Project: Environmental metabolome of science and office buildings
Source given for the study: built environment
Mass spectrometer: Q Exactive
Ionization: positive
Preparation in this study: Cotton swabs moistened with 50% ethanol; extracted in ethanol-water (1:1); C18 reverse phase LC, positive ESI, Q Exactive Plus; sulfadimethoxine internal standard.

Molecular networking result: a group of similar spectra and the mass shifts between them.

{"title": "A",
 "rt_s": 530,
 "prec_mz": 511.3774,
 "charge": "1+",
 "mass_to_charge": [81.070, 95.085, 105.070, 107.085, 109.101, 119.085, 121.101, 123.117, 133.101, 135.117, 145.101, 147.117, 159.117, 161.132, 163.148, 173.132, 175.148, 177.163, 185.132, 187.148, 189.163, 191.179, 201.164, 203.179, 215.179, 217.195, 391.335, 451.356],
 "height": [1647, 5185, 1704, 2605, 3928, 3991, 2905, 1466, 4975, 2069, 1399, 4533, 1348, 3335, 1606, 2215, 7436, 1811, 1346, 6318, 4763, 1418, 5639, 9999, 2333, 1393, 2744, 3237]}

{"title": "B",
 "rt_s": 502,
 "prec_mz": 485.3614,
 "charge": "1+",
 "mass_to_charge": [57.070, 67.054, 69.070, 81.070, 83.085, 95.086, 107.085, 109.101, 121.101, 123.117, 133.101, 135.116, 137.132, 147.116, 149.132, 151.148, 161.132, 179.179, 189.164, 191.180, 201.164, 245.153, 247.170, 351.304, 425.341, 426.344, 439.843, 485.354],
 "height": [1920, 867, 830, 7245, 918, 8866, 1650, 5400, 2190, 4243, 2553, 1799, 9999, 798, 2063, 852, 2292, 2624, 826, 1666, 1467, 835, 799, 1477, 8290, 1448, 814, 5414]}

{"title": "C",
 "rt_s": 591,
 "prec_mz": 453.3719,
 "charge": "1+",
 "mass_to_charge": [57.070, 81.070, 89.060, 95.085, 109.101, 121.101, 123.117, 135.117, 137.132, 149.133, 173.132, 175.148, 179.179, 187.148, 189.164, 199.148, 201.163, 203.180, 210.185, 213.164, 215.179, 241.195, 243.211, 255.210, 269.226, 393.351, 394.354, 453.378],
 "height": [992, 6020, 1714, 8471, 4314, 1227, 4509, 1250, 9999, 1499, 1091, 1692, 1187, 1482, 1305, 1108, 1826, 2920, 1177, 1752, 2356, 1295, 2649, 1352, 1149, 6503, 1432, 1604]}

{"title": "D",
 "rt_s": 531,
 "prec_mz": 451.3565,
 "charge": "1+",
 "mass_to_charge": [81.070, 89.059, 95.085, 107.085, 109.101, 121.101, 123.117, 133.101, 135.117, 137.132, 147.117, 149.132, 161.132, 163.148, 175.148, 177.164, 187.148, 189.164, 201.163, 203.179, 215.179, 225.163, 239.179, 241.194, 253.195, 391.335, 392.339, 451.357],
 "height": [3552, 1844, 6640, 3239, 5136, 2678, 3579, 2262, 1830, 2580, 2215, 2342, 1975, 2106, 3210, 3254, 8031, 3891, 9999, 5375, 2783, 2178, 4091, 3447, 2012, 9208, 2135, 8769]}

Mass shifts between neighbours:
D to C: +2.015, +H2
D to A: +60.021, +C2H4O2
C to B: +31.989, +O2

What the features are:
D: Fragment formulas: 391.335 C29H43+, 201.163 C15H21+, 187.148 C14H19+, 95.085 C7H11+. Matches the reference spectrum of methyl betulonate. Formula C31H48O3, ion [M+H-H2O]+, structure C=C(C)C1CCC2(C(=O)OC)CCC3(C)C(CCC4C5(C)CCC(=O)C(C)(C)C5CCC43C)C12. No standard was run, so an isomer is possible.
C: Fragments: 137.132 C10H17+, 95.085 C7H11+. Composition C31H49O2+; not identified further.
A: Composition C33H51O4+; not identified further.
B: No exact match. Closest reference: methyl betulonate, C=C(C)C1CCC2(C(=O)OC)CCC3(C)C(CCC4C5(C)CCC(=O)C(C)(C)C5CCC43C)C12 ([M+H-H2O]+ 451.3571), shifted by +34.0055 (+H2O2). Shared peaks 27, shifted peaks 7. Ion formula C31H49O4+. Treat the relationship as a lead only.
